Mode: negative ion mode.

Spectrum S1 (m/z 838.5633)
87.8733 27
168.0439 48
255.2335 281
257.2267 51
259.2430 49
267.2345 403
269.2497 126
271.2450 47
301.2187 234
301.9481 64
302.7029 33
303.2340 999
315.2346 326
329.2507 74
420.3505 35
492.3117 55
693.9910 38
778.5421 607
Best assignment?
Peaks explained: 778.5421 C44H77NO8P-, 303.2340 C20H31O2-. [M+HCOO]- of PC 37:5, C45H80NO8P (rule-based lipid annotation). Only the total of carbons and double bonds is known. Elutes at 542 s. CE 25.

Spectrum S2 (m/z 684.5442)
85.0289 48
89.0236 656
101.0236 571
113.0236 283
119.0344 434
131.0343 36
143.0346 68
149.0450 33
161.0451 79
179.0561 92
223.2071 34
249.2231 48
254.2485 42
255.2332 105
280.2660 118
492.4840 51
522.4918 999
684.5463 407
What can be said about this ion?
C39H74NO8-; most likely C39H75NO8 as [M-H]-. No structure assigned. Estimated probability 0.99. Elutes at 542 s. CE 25.

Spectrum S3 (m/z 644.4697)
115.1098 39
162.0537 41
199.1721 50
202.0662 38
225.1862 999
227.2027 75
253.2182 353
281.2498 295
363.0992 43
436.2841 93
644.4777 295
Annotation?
C35H67NO7P-; most likely C35H68NO7P as [M-H]-. No structure assigned. Likely class: Glycerophospholipids. Estimated probability 1.00. Elutes at 553 s. CE 25.

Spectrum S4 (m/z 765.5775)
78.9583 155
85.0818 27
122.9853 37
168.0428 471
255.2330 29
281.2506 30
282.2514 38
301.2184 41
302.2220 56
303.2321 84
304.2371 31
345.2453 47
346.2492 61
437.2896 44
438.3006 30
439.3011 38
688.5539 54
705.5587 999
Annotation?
[M+HCOO]- of SM 34:0;O3, C39H81N2O7P. Estimated probability 0.90. Elutes at 555 s. CE 25.

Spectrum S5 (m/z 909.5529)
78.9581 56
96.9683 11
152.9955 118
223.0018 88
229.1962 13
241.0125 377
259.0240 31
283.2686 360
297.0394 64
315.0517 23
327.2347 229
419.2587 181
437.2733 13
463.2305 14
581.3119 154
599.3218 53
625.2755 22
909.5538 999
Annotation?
Assigned ions: 419.2587 C21H40O6P-, 327.2347 C22H31O2-, 241.0125 C6H10O8P-. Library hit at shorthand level: PI 40:6 | C49H83O13P | [M-H]-. Sum composition; the individual chains are not resolved. Belongs to phosphatidylinositol. Elutes at 548 s. CE 25.

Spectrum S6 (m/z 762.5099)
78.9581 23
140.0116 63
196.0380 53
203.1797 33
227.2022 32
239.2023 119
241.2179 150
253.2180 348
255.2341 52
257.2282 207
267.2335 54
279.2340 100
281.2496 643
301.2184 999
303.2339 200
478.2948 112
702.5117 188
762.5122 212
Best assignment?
Main product ions: 301.2184 C20H29O2-, 281.2496 C18H33O2-. PE 18:1_20:5, C43H74NO8P, [M-H]-; phosphatidylethanolamine by its class-specific fragments. Chain lengths come from the fragments; sn-positions and double-bond positions are open. Elutes at 542 s. CE 25.

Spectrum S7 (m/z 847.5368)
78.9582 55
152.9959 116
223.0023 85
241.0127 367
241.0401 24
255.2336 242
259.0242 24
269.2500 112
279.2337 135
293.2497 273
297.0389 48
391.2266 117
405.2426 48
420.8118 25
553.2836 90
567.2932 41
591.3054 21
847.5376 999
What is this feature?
Assigned ions: 293.2497 C19H33O2-, 279.2337 C18H31O2-, 255.2336 C16H31O2-, 241.0127 C6H10O8P-. Level 3: PI 35:2 | C44H81O13P | [M-H]-. Only the total of carbons and double bonds is known. Elutes at 554 s. CE 25.

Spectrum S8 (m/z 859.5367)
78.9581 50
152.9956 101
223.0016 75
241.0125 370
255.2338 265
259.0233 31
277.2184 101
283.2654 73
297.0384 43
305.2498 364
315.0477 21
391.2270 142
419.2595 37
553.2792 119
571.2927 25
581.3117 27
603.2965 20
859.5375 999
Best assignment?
Peaks explained: 553.2792 C25H46O11P-, 391.2270 C19H36O6P-, 305.2498 C20H33O2-, 277.2184 C18H29O2-, 255.2338 C16H31O2-, 241.0125 C6H10O8P-. Level 3: PI 16:0_20:3 | C45H81O13P | [M-H]-. Elutes at 546 s. CE 25.

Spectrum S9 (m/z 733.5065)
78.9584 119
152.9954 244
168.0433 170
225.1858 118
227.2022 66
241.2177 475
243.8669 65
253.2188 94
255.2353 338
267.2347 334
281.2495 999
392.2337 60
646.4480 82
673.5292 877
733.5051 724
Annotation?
Lipid: PG 15:0_18:1 (C39H75O10P, [M-H]-). Double-bond positions are not determined. Elutes at 540 s. CE 25.

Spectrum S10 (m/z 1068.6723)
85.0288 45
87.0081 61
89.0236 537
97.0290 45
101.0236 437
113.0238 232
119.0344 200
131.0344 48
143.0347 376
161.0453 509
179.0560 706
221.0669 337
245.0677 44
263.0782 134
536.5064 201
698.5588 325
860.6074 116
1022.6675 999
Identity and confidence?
Composition C53H98NO20-; not identified further. Likely class: Sphingolipids. Estimated probability 0.97. Elutes at 540 s. CE 25.

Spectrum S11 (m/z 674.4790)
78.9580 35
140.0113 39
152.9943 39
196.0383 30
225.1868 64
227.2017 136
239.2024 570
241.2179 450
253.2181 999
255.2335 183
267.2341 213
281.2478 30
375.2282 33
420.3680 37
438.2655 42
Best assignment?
Lipid: PE 31:1 (C36H70NO8P, [M-H]-). Elutes at 553 s. CE 25.

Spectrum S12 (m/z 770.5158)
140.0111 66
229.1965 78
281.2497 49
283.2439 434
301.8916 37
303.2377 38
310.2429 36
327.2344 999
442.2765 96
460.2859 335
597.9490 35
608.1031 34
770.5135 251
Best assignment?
C45H73NO7P-; most likely C45H74NO7P as [M-H]-. No structure assigned. Likely class: Glycerophospholipids. Estimated probability 0.96. Elutes at 551 s. CE 25.

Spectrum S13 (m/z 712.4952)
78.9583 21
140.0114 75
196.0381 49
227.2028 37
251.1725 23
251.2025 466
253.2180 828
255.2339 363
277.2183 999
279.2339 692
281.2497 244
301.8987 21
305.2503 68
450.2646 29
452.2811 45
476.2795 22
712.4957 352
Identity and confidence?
Lipid: PE 34:3 (C39H72NO8P, [M-H]-). Only the total of carbons and double bonds is known. Elutes at 553 s. CE 25.

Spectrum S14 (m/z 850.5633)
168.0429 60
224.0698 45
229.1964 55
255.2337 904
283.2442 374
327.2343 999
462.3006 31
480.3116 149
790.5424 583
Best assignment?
Lipid: PC 16:0_22:6 (C46H80NO8P, [M+HCOO]-). Chain lengths come from the fragments; sn-positions and double-bond positions are open. Elutes at 544 s. CE 25.

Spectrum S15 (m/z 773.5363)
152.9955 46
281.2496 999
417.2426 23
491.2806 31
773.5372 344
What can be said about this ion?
Assigned ions: 281.2496 C18H33O2-, 152.9955 C3H6O5P-. Level 3: PG 18:1_18:1 | C42H79O10P | [M-H]-. Double-bond positions are not determined. Elutes at 551 s. CE 25.

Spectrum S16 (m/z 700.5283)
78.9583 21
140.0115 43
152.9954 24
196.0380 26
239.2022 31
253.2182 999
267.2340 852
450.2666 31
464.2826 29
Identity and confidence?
C39H75NO7P-; most likely C39H76NO7P as [M-H]-. No structure assigned. Likely class: Glycerophospholipids. Estimated probability 0.98. Elutes at 552 s. CE 25.

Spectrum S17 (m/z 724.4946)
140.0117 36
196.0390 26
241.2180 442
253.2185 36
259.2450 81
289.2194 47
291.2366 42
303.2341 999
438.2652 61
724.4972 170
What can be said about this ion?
Assigned ions: 438.2652 C20H41NO7P-, 303.2341 C20H31O2-, 241.2180 C15H29O2-. Head-group and chain ions give phosphatidylethanolamine: PE 15:0_20:4, C40H72NO8P, [M-H]-. Chain lengths come from the fragments; sn-positions and double-bond positions are open. Elutes at 551 s. CE 25.

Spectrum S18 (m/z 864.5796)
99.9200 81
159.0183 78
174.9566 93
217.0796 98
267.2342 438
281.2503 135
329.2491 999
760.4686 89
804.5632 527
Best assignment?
Composition C48H83NO10P-; not identified further. Estimated probability 1.00. Elutes at 544 s. CE 25.

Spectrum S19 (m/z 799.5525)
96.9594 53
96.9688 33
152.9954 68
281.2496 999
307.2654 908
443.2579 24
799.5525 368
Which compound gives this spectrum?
Level 3: PG 18:1_20:2 | C44H81O10P | [M-H]-. Double-bond positions are not determined. Elutes at 551 s. CE 25.

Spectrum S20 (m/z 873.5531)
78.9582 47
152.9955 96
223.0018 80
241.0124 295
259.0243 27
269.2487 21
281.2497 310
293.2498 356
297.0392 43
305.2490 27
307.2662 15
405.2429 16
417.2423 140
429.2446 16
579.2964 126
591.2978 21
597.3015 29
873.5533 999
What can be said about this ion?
Assigned ions: 417.2423 C21H38O6P-, 293.2498 C19H33O2-, 281.2497 C18H33O2-, 241.0124 C6H10O8P-. PI 18:1_19:2, C46H83O13P, [M-H]-; phosphatidylinositol by its class-specific fragments. Double-bond positions are not determined. Elutes at 555 s. CE 25.

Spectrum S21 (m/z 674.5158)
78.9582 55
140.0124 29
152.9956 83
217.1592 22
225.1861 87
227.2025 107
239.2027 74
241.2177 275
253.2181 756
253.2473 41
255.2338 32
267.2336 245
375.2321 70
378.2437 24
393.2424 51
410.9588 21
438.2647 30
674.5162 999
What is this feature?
Composition C37H73NO7P-; not identified further. Likely class: Glycerophospholipids. Estimated probability 0.95. Elutes at 549 s. CE 25.

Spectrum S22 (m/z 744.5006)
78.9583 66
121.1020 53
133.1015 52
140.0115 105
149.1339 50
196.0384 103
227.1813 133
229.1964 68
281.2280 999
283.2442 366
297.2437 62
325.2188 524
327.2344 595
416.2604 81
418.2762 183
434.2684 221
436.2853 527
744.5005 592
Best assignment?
[M-H]- of PE O-38:8, C43H72NO7P. Estimated probability 0.96. Elutes at 555 s. CE 25.

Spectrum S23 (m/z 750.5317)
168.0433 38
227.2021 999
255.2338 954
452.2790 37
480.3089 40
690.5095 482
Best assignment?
Head-group and chain ions give phosphatidylcholine: PC 14:0_16:0, C38H76NO8P, [M+HCOO]-. Elutes at 554 s. CE 25.

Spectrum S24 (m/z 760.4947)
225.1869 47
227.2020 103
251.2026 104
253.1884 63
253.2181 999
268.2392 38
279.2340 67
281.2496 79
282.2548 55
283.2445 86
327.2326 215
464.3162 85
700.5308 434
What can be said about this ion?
Fragments: 327.2326 C15H36O5P-, 253.2181 C16H29O2-. [M-H]- of PE 38:7, C43H72NO8P. Estimated probability 1.00. Elutes at 546 s. CE 25.

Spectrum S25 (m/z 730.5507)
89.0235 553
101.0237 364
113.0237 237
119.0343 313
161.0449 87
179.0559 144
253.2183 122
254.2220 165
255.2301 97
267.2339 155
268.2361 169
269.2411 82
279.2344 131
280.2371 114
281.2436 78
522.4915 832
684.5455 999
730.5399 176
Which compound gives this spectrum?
Composition C40H76NO10-; not identified further. Estimated probability 0.96. Elutes at 543 s. CE 25.

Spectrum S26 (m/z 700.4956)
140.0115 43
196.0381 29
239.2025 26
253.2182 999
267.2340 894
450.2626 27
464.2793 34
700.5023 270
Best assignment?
Peaks explained: 267.2340 C17H31O2-, 253.2182 C16H29O2-, 140.0115 C2H7NO4P-. [M-H]- of PE 16:1_17:1, C38H72NO8P (rule-based lipid annotation). Elutes at 554 s. CE 25.

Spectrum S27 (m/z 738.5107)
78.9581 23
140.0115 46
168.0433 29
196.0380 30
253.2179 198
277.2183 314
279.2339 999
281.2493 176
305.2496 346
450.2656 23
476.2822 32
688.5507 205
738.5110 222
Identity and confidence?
Fragments are those of a phosphatidylethanolamine. Mass fits PE 18:2_18:2, C41H74NO8P, as [M-H]-. Elutes at 551 s. CE 25.

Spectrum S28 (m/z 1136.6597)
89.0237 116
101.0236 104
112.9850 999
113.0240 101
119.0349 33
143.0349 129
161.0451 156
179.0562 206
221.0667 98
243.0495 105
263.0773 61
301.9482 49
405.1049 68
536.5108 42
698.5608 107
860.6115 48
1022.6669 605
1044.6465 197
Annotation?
Composition C54H97F3NO20-; not identified further. Likely class: Sphingolipids. Another ion of the same compound would help confirm this. Estimated probability 0.96. Elutes at 538 s. CE 25.

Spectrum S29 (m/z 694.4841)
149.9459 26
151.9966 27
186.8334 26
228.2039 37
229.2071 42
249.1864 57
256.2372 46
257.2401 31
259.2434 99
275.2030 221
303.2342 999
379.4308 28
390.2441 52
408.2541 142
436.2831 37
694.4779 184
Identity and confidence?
C39H69NO7P-; most likely C39H70NO7P as [M-H]-. No structure assigned. Likely class: Glycerophospholipids. Estimated probability 0.97. Elutes at 553 s. CE 25.

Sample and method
Organism: Homo sapiens
Acquired on: ABI Sciex 6600 TripleTOF
Preparation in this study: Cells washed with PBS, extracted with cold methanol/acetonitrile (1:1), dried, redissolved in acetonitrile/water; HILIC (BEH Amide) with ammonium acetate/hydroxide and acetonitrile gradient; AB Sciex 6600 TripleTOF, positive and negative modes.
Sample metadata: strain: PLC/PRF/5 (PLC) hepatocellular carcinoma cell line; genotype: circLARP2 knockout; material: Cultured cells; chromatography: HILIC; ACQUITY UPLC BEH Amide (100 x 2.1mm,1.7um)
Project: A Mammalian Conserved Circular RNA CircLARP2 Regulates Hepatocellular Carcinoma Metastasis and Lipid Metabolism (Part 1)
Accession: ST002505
